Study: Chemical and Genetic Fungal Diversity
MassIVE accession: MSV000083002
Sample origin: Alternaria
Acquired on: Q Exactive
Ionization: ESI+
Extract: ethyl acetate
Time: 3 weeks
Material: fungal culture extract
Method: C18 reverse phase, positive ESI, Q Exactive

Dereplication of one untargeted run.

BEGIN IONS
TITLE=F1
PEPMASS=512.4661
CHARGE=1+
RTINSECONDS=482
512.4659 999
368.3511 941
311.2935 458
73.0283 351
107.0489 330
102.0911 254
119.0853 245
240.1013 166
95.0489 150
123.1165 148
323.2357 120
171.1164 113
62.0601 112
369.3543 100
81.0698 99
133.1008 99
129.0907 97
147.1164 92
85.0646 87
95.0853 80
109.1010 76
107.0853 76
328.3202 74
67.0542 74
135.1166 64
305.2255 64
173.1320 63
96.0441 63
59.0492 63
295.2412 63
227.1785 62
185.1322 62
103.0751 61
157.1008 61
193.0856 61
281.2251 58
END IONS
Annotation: The ion is C31H62NO4+. Likely class: Fatty Acyls.
Annotated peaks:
- 512.4659 = precursor
- 368.3511 = C23H46NO2+
- 328.3202 = C20H42NO2+
- 311.2935 = C20H39O2+
- 281.2251 = C21H29+
- 227.1785 = C17H23+
- 185.1322 = C14H17+
- 173.1320 = C13H17+
- 171.1164 = C13H15+
- 157.1008 = C12H13+
- 147.1164 = C11H15+
- 135.1166 = C10H15+
- 133.1008 = C10H13+
- 129.0907 = C7H13O2+
- 123.1165 = C9H15+
- 119.0853 = C9H11+
- 109.1010 = C8H13+
- 107.0853 = C8H11+
- 107.0489 = C7H7O+
- 103.0751 = C5H11O2+
- 102.0911 = C5H12NO+
- 96.0441 = C5H6NO+
- 95.0853 = C7H11+
- 95.0489 = C6H7O+
- 85.0646 = C5H9O+
- 81.0698 = C6H9+
- 73.0283 = C3H5O2+
- 67.0542 = C5H7+
- 62.0601 = C2H8NO+
- 59.0492 = C3H7O+

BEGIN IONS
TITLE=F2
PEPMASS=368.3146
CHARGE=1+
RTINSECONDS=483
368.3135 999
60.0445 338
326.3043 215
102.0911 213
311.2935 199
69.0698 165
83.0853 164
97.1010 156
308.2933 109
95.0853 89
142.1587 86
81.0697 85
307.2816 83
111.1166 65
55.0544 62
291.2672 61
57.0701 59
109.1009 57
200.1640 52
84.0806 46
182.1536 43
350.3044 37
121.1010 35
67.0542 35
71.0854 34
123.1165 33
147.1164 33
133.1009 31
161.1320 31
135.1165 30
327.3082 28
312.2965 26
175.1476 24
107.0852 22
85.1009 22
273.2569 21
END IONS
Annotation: The ion is C22H42NO3+.
Annotated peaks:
- 368.3135 = precursor
- 350.3044 = C22H40NO2+ loss of H2O
- 326.3043 = C20H40NO2+ loss of C2H2O
- 311.2935 = C20H39O2+ loss of C2H3NO
- 308.2933 = C20H38NO+ loss of C2H4O2
- 291.2672 = C20H35O+ loss of C2H7NO2
- 273.2569 = C20H33+ loss of C2H9NO3
- 200.1640 = C11H22NO2+
- 182.1536 = C11H20NO+
- 175.1476 = C13H19+
- 161.1320 = C12H17+
- 147.1164 = C11H15+
- 142.1587 = C9H20N+
- 135.1165 = C10H15+
- 133.1009 = C10H13+
- 123.1165 = C9H15+
- 111.1166 = C8H15+
- 109.1009 = C8H13+
- 107.0852 = C8H11+
- 102.0911 = C5H12NO+
- 97.1010 = C7H13+
- 95.0853 = C7H11+
- 85.1009 = C6H13+
- 84.0806 = C5H10N+
- 83.0853 = C6H11+
- 81.0697 = C6H9+
- 71.0854 = C5H11+
- 69.0698 = C5H9+
- 67.0542 = C5H7+
- 60.0445 = C2H6NO+
- 57.0701 = C4H9+
- 55.0544 = C4H7+

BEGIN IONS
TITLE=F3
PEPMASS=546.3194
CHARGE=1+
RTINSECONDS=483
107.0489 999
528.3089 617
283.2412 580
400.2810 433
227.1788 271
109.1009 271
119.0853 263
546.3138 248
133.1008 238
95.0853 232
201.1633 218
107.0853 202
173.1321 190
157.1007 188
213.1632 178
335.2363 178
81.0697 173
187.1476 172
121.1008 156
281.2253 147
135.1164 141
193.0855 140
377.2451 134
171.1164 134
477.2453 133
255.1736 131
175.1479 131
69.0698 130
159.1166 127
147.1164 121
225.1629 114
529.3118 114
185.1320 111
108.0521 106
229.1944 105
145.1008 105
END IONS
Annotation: The ion is C34H44NO5+.
Annotated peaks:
- 546.3138 = precursor
- 528.3089 = C34H42NO4+ loss of H2O
- 377.2451 = C26H33O2+
- 335.2363 = C24H31O+
- 283.2412 = C21H31+
- 281.2253 = C21H29+
- 255.1736 = C18H23O+
- 229.1944 = C17H25+
- 227.1788 = C17H23+
- 225.1629 = C17H21+
- 213.1632 = C16H21+
- 201.1633 = C15H21+
- 193.0855 = C11H13O3+
- 187.1476 = C14H19+
- 185.1320 = C14H17+
- 175.1479 = C13H19+
- 173.1321 = C13H17+
- 171.1164 = C13H15+
- 159.1166 = C12H15+
- 157.1007 = C12H13+
- 147.1164 = C11H15+
- 145.1008 = C11H13+
- 135.1164 = C10H15+
- 133.1008 = C10H13+
- 119.0853 = C9H11+
- 109.1009 = C8H13+
- 107.0853 = C8H11+
- 107.0489 = C7H7O+
- 95.0853 = C7H11+
- 81.0697 = C6H9+
- 69.0698 = C5H9+

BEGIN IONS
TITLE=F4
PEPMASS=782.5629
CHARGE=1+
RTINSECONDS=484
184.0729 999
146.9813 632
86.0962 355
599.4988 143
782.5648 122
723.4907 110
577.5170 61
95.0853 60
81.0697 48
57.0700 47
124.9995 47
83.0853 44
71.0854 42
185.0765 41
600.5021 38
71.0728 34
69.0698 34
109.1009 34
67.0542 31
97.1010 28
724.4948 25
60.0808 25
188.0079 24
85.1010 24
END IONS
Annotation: The ion is C42H82NNaO8P+. Likely class: Glycerophospholipids.
Annotated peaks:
- 782.5648 = precursor
- 723.4907 = C39H73NaO8P+ loss of C3H9N
- 599.4988 = C37H68NaO4+
- 146.9813 = C2H5NaO4P+
- 95.0853 = C7H11+
- 86.0962 = C5H12N+
- 83.0853 = C6H11+
- 81.0697 = C6H9+
- 71.0854 = C5H11+
- 57.0700 = C4H9+

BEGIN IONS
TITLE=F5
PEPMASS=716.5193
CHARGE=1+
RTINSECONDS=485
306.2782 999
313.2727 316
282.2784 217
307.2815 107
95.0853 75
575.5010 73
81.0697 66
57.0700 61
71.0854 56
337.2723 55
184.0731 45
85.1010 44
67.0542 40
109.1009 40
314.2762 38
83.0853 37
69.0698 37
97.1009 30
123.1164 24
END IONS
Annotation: Lipid PE 34:2 (C39H74NO8P, [M+H]+); chains and positions are not fixed.
Annotated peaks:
- 575.5010 = C37H67O4+
- 337.2723 = C21H37O3+
- 313.2727 = C19H37O3+
- 306.2782 = C20H36NO+
- 282.2784 = C18H36NO+
- 184.0731 = C5H15NO4P+
- 95.0853 = C7H11+
- 85.1010 = C6H13+
- 81.0697 = C6H9+
- 71.0854 = C5H11+
- 57.0700 = C4H9+

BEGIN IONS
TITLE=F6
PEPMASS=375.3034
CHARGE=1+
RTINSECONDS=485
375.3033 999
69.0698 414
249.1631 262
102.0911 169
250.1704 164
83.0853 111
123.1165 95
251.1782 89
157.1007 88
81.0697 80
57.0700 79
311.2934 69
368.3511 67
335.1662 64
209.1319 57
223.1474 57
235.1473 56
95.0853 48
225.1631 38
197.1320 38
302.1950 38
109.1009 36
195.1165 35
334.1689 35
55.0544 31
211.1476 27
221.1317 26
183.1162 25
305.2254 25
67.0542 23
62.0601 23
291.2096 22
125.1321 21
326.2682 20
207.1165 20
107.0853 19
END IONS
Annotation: The ion is C28H39+.
Annotated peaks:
- 375.3033 = precursor
- 305.2254 = C23H29+ loss of C5H10
- 291.2096 = C22H27+ loss of C6H12
- 251.1782 = C19H23+
- 250.1704 = C19H22+•
- 249.1631 = C19H21+
- 235.1473 = C18H19+
- 225.1631 = C17H21+
- 223.1474 = C17H19+
- 221.1317 = C17H17+
- 211.1476 = C16H19+
- 209.1319 = C16H17+
- 207.1165 = C16H15+
- 197.1320 = C15H17+
- 195.1165 = C15H15+
- 183.1162 = C14H15+
- 157.1007 = C12H13+
- 125.1321 = C9H17+
- 123.1165 = C9H15+
- 109.1009 = C8H13+
- 107.0853 = C8H11+
- 95.0853 = C7H11+
- 83.0853 = C6H11+
- 81.0697 = C6H9+
- 69.0698 = C5H9+
- 67.0542 = C5H7+
- 57.0700 = C4H9+
- 55.0544 = C4H7+

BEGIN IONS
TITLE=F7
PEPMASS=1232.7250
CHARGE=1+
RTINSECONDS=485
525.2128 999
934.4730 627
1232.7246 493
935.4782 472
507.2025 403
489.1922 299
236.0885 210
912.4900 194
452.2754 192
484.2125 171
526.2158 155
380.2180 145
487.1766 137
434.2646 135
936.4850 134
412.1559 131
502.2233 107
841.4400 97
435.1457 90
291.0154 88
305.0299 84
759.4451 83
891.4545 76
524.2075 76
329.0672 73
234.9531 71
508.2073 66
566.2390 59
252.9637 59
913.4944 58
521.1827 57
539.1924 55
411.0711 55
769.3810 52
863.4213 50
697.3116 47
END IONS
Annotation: Unassigned.

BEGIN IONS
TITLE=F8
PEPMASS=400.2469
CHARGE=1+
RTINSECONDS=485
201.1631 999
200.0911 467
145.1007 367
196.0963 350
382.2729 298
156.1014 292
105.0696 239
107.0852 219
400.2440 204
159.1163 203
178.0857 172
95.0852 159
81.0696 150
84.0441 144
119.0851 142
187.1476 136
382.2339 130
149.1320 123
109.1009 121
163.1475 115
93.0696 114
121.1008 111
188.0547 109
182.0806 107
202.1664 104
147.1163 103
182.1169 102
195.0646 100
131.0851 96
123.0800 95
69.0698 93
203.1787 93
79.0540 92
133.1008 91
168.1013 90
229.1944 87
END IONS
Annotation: Ion C24H34NO4+, likely [M+H]+ of C24H33NO4; structure open.
Structure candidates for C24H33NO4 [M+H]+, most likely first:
- CC=CC=CC1C=CC2CC(C)CCC2C1(C)C(=O)C1C(=O)NC(C(C)O)C1=O, p=0.17
- CC=CC=CC1C=CC2CC(C)CCC2C1(C)C(=O)C1=C(O)C(CO)N(C)C1=O (in silico), p=0.07
- none of these, p=0.76
Annotated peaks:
- 400.2440 = precursor
- 229.1944 = C17H25+
- 203.1787 = C15H23+
- 201.1631 = C15H21+
- 200.0911 = C9H14NO4+
- 196.0963 = C10H14NO3+
- 195.0646 = C10H11O4+
- 187.1476 = C14H19+
- 182.1169 = C10H16NO2+
- 182.0806 = C9H12NO3+
- 178.0857 = C10H12NO2+
- 168.1013 = C9H14NO2+
- 163.1475 = C12H19+
- 159.1163 = C12H15+
- 156.1014 = C8H14NO2+
- 149.1320 = C11H17+
- 147.1163 = C11H15+
- 145.1007 = C11H13+
- 133.1008 = C10H13+
- 131.0851 = C10H11+
- 123.0800 = C8H11O+
- 119.0851 = C9H11+
- 109.1009 = C8H13+
- 107.0852 = C8H11+
- 105.0696 = C8H9+
- 95.0852 = C7H11+
- 93.0696 = C7H9+
- 84.0441 = C4H6NO+
- 81.0696 = C6H9+
- 79.0540 = C6H7+
- 69.0698 = C5H9+

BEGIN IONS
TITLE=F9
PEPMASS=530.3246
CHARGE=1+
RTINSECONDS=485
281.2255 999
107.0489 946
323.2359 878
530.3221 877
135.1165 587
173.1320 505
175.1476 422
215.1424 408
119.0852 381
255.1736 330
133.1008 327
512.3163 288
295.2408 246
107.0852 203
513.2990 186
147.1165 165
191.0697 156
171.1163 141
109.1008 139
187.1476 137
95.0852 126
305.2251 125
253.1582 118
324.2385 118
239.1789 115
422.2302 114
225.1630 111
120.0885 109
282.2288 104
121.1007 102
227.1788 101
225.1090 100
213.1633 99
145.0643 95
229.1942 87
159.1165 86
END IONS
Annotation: The ion is C34H44NO4+.
Annotated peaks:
- 530.3221 = precursor
- 513.2990 = C34H41O4+ loss of NH3
- 512.3163 = C34H42NO3+ loss of H2O
- 422.2302 = C26H32NO4+
- 323.2359 = C23H31O+
- 305.2251 = C23H29+
- 295.2408 = C22H31+
- 281.2255 = C21H29+
- 255.1736 = C18H23O+
- 253.1582 = C18H21O+
- 239.1789 = C18H23+
- 229.1942 = C17H25+
- 227.1788 = C17H23+
- 225.1630 = C17H21+
- 215.1424 = C15H19O+
- 213.1633 = C16H21+
- 191.0697 = C11H11O3+
- 187.1476 = C14H19+
- 175.1476 = C13H19+
- 173.1320 = C13H17+
- 171.1163 = C13H15+
- 159.1165 = C12H15+
- 147.1165 = C11H15+
- 145.0643 = C10H9O+
- 135.1165 = C10H15+
- 133.1008 = C10H13+
- 119.0852 = C9H11+
- 109.1008 = C8H13+
- 107.0852 = C8H11+
- 107.0489 = C7H7O+
- 95.0852 = C7H11+

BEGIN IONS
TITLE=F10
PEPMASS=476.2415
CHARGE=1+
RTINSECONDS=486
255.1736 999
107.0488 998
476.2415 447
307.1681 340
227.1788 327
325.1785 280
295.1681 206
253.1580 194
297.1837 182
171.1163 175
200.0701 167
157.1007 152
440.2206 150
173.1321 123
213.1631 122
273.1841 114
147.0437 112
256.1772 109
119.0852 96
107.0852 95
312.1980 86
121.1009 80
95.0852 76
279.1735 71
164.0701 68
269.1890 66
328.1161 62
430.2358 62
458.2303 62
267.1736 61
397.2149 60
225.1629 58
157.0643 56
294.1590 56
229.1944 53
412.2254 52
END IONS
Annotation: The ion is C29H34NO5+.
Annotated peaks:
- 476.2415 = precursor
- 458.2303 = C29H32NO4+ loss of H2O
- 440.2206 = C29H30NO3+ loss of 2 H2O
- 430.2358 = C28H32NO3+ loss of CH2O2
- 412.2254 = C28H30NO2+ loss of CH2O2 + H2O
- 397.2149 = C28H29O2+ loss of CH5NO3
- 328.1161 = C18H18NO5+
- 325.1785 = C21H25O3+
- 307.1681 = C21H23O2+
- 297.1837 = C20H25O2+
- 295.1681 = C20H23O2+
- 279.1735 = C20H23O+
- 273.1841 = C18H25O2+
- 269.1890 = C19H25O+
- 267.1736 = C19H23O+
- 255.1736 = C18H23O+
- 253.1580 = C18H21O+
- 229.1944 = C17H25+
- 227.1788 = C17H23+
- 225.1629 = C17H21+
- 213.1631 = C16H21+
- 200.0701 = C12H10NO2+
- 173.1321 = C13H17+
- 171.1163 = C13H15+
- 164.0701 = C9H10NO2+
- 157.1007 = C12H13+
- 157.0643 = C11H9O+
- 147.0437 = C9H7O2+
- 119.0852 = C9H11+
- 107.0852 = C8H11+
- 107.0488 = C7H7O+
- 95.0852 = C7H11+

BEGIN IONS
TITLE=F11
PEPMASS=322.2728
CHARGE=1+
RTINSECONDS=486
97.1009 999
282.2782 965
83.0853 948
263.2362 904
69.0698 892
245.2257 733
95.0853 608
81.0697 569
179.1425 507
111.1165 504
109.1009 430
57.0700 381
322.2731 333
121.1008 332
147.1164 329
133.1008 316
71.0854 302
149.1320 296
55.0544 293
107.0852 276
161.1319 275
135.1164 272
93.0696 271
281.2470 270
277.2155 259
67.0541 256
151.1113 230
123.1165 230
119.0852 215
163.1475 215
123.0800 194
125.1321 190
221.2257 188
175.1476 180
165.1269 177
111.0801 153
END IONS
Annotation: The ion is C20H36NO2+.
Annotated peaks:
- 322.2731 = precursor
- 281.2470 = C18H33O2+ loss of C2H3N
- 277.2155 = C18H29O2+ loss of C2H7N
- 263.2362 = C18H31O+ loss of C2H5NO
- 245.2257 = C18H29+ loss of C2H7NO2
- 221.2257 = C16H29+
- 179.1425 = C12H19O+
- 175.1476 = C13H19+
- 165.1269 = C11H17O+
- 163.1475 = C12H19+
- 161.1319 = C12H17+
- 151.1113 = C10H15O+
- 149.1320 = C11H17+
- 147.1164 = C11H15+
- 135.1164 = C10H15+
- 133.1008 = C10H13+
- 125.1321 = C9H17+
- 123.1165 = C9H15+
- 123.0800 = C8H11O+
- 119.0852 = C9H11+
- 111.1165 = C8H15+
- 111.0801 = C7H11O+
- 109.1009 = C8H13+
- 107.0852 = C8H11+
- 97.1009 = C7H13+
- 95.0853 = C7H11+
- 93.0696 = C7H9+
- 83.0853 = C6H11+
- 81.0697 = C6H9+
- 71.0854 = C5H11+
- 69.0698 = C5H9+
- 67.0541 = C5H7+
- 57.0700 = C4H9+
- 55.0544 = C4H7+

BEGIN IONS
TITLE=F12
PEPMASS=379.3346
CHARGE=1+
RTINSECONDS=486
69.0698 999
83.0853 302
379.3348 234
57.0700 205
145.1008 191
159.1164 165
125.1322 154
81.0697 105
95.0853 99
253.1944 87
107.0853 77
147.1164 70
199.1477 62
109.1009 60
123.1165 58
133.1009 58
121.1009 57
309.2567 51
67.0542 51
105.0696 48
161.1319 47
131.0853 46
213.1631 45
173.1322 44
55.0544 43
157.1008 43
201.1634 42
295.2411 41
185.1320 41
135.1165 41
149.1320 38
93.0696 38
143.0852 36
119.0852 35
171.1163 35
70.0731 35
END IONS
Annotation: The ion is C28H43+.
Structure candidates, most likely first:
- Ergosterol, CC(C)C(C)C=CC(C)C1CCC2C3=CC=C4CC(O)CCC4(C)C3CCC21C as [M+H-H2O]+, p=0.26
- CC(C)C(C)C=CC(C)C1CCC2C3C(O)C=C4CC(O)CCC4(C)C3CCC12C as [M+H-2H2O]+, p=0.08
- CC1=C(C=CC2=CCCC3(C)C2CCC3C(C)C=CC(C)C(C)C)CC(O)CC1 as [M+H-H2O]+, p=0.04
- ergosta-7,22-diene-3beta,6beta-diol, CC(C)C(C)C=CC(C)C1CCC2C3=CC(O)C4CC(O)CCC4(C)C3CCC21C as [M+H-2H2O]+, p=0.03
- none of these, p=0.59
Annotated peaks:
- 379.3348 = precursor
- 309.2567 = C23H33+ loss of C5H10
- 295.2411 = C22H31+ loss of C6H12
- 253.1944 = C19H25+
- 213.1631 = C16H21+
- 201.1634 = C15H21+
- 199.1477 = C15H19+
- 185.1320 = C14H17+
- 173.1322 = C13H17+
- 161.1319 = C12H17+
- 159.1164 = C12H15+
- 157.1008 = C12H13+
- 147.1164 = C11H15+
- 145.1008 = C11H13+
- 135.1165 = C10H15+
- 133.1009 = C10H13+
- 131.0853 = C10H11+
- 125.1322 = C9H17+
- 123.1165 = C9H15+
- 109.1009 = C8H13+
- 107.0853 = C8H11+
- 105.0696 = C8H9+
- 95.0853 = C7H11+
- 83.0853 = C6H11+
- 81.0697 = C6H9+
- 69.0698 = C5H9+
- 67.0542 = C5H7+
- 57.0700 = C4H9+
- 55.0544 = C4H7+

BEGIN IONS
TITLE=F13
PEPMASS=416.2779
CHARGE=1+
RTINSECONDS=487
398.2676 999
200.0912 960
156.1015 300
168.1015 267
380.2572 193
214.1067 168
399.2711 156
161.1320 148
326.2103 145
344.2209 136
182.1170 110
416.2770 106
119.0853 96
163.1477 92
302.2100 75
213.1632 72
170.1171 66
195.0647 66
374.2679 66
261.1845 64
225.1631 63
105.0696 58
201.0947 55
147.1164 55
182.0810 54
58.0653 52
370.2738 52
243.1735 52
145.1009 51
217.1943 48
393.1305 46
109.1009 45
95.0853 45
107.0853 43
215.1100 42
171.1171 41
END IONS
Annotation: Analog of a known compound (CCC(C)c1c(O)c(C(=O)C2C3C(C)CC(C)CC3C=CC2C2(C)OC2C)c(O)n1C); mass difference -14.0157, -CH2. So [M+H]+ of C25H37NO4. Suggests one CH2 fewer (demethylated form or lower homolog). The formula is firmer than the structure.
Annotated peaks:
- 416.2770 = precursor
- 398.2676 = C25H36NO3+ loss of H2O
- 380.2572 = C25H34NO2+ loss of 2 H2O
- 374.2679 = C23H36NO3+ loss of C2H2O
- 370.2738 = C24H36NO2+ loss of CH2O2
- 344.2209 = C21H30NO3+ loss of C4H8O
- 326.2103 = C21H28NO2+ loss of C4H10O2
- 302.2100 = C19H28NO2+
- 261.1845 = C17H25O2+
- 243.1735 = C17H23O+
- 225.1631 = C17H21+
- 217.1943 = C16H25+
- 214.1067 = C10H16NO4+
- 213.1632 = C16H21+
- 200.0912 = C9H14NO4+
- 182.1170 = C10H16NO2+
- 182.0810 = C9H12NO3+
- 171.1171 = C13H15+
- 170.1171 = C9H16NO2+
- 168.1015 = C9H14NO2+
- 163.1477 = C12H19+
- 161.1320 = C12H17+
- 156.1015 = C8H14NO2+
- 147.1164 = C11H15+
- 145.1009 = C11H13+
- 119.0853 = C9H11+
- 109.1009 = C8H13+
- 107.0853 = C8H11+
- 105.0696 = C8H9+
- 95.0853 = C7H11+

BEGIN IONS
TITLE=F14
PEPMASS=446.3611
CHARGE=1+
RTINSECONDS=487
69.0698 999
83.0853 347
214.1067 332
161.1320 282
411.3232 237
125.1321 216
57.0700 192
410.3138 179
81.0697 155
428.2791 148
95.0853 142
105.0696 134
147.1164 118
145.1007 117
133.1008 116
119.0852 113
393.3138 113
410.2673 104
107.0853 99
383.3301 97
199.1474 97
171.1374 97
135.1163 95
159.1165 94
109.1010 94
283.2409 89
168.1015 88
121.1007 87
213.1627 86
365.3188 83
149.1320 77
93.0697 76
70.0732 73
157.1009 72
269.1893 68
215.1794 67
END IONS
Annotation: Ion C28H48NO3+, likely [M+NH4]+ of C28H44O3; structure open.
Structure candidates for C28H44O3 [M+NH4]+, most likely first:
- Ergosterol peroxide, CC(C)C(C)C=CC(C)C1CCC2C1(C)CCC1C23C=CC2(CC(O)CCC12C)OO3, p=0.30
- none of these, p=0.70
Annotated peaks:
- 411.3232 = C28H43O2+ loss of H2O + NH3
- 393.3138 = C28H41O+ loss of 2 H2O + NH3
- 383.3301 = C27H43O+ loss of CH5NO2
- 365.3188 = C27H41+ loss of CH7NO3
- 283.2409 = C21H31+
- 215.1794 = C16H23+
- 213.1627 = C16H21+
- 199.1474 = C15H19+
- 171.1374 = C10H19O2+
- 168.1015 = C9H14NO2+
- 161.1320 = C12H17+
- 159.1165 = C12H15+
- 157.1009 = C12H13+
- 149.1320 = C11H17+
- 147.1164 = C11H15+
- 145.1007 = C11H13+
- 135.1163 = C10H15+
- 133.1008 = C10H13+
- 125.1321 = C9H17+
- 119.0852 = C9H11+
- 109.1010 = C8H13+
- 107.0853 = C8H11+
- 105.0696 = C8H9+
- 95.0853 = C7H11+
- 93.0697 = C7H9+
- 83.0853 = C6H11+
- 81.0697 = C6H9+
- 69.0698 = C5H9+
- 57.0700 = C4H9+

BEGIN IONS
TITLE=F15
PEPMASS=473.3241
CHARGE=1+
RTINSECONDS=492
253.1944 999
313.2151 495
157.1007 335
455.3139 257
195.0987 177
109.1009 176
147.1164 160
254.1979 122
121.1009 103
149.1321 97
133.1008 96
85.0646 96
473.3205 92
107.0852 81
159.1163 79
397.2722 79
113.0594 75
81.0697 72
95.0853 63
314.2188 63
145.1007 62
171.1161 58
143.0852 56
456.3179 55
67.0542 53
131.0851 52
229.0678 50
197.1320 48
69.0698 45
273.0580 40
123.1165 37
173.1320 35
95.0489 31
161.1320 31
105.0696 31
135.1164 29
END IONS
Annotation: The ion is C29H45O5+.
Annotated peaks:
- 473.3205 = precursor
- 455.3139 = C29H43O4+ loss of H2O
- 397.2722 = C26H37O3+ loss of C3H8O2
- 313.2151 = C21H29O2+
- 253.1944 = C19H25+
- 197.1320 = C15H17+
- 171.1161 = C13H15+
- 159.1163 = C12H15+
- 157.1007 = C12H13+
- 149.1321 = C11H17+
- 147.1164 = C11H15+
- 145.1007 = C11H13+
- 143.0852 = C11H11+
- 133.1008 = C10H13+
- 131.0851 = C10H11+
- 113.0594 = C6H9O2+
- 109.1009 = C8H13+
- 107.0852 = C8H11+
- 95.0853 = C7H11+
- 85.0646 = C5H9O+
- 81.0697 = C6H9+
- 69.0698 = C5H9+
- 67.0542 = C5H7+

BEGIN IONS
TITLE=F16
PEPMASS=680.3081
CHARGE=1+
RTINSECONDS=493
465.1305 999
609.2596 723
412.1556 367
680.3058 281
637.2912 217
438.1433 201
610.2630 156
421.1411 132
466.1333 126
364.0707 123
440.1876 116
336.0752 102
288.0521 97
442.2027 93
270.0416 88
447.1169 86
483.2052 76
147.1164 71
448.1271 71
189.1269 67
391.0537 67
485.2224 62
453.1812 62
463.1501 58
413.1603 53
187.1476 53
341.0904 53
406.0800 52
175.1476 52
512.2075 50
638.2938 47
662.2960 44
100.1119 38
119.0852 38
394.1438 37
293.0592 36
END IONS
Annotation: No annotation.

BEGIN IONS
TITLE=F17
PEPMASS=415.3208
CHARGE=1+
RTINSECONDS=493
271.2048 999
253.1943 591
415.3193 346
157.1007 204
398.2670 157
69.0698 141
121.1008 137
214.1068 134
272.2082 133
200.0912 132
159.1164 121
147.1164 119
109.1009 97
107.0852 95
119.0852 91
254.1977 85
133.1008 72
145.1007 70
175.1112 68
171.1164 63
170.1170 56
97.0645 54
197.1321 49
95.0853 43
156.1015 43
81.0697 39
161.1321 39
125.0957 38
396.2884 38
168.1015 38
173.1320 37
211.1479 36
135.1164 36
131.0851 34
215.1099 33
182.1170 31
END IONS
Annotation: [M+H]+ of C27H42O3. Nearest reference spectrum diosgenin, CC1CCC2(OC1)OC1CC3C4CC=C5CC(O)CCC5(C)C4CCC3(C)C1C2C; the fit is partial, so an isomer is as likely. Class: Prenol lipids.
Annotated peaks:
- 415.3193 = precursor
- 271.2048 = C19H27O+
- 253.1943 = C19H25+
- 211.1479 = C16H19+
- 197.1321 = C15H17+
- 175.1112 = C12H15O+
- 173.1320 = C13H17+
- 171.1164 = C13H15+
- 161.1321 = C12H17+
- 159.1164 = C12H15+
- 157.1007 = C12H13+
- 147.1164 = C11H15+
- 145.1007 = C11H13+
- 135.1164 = C10H15+
- 133.1008 = C10H13+
- 131.0851 = C10H11+
- 119.0852 = C9H11+
- 109.1009 = C8H13+
- 107.0852 = C8H11+
- 95.0853 = C7H11+
- 81.0697 = C6H9+

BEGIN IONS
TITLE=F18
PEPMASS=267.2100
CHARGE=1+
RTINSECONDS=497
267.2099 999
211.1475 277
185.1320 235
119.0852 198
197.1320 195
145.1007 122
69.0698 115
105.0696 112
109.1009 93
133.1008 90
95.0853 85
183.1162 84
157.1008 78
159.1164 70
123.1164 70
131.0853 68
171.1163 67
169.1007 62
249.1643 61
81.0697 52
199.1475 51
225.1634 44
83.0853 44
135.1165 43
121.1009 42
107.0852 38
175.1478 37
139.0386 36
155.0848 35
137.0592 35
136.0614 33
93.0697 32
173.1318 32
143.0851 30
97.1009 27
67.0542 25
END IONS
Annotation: The ion is C20H27+.
Annotated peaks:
- 267.2099 = precursor
- 225.1634 = C17H21+ loss of C3H6
- 211.1475 = C16H19+ loss of C4H8
- 199.1475 = C15H19+ loss of C5H8
- 197.1320 = C15H17+ loss of C5H10
- 185.1320 = C14H17+ loss of C6H10
- 183.1162 = C14H15+ loss of C6H12
- 175.1478 = C13H19+ loss of C7H8
- 173.1318 = C13H17+ loss of C7H10
- 171.1163 = C13H15+ loss of C7H12
- 169.1007 = C13H13+ loss of C7H14
- 159.1164 = C12H15+
- 157.1008 = C12H13+
- 155.0848 = C12H11+
- 145.1007 = C11H13+
- 143.0851 = C11H11+
- 135.1165 = C10H15+
- 133.1008 = C10H13+
- 131.0853 = C10H11+
- 123.1164 = C9H15+
- 119.0852 = C9H11+
- 109.1009 = C8H13+
- 107.0852 = C8H11+
- 105.0696 = C8H9+
- 97.1009 = C7H13+
- 95.0853 = C7H11+
- 93.0697 = C7H9+
- 83.0853 = C6H11+
- 81.0697 = C6H9+
- 69.0698 = C5H9+
- 67.0542 = C5H7+
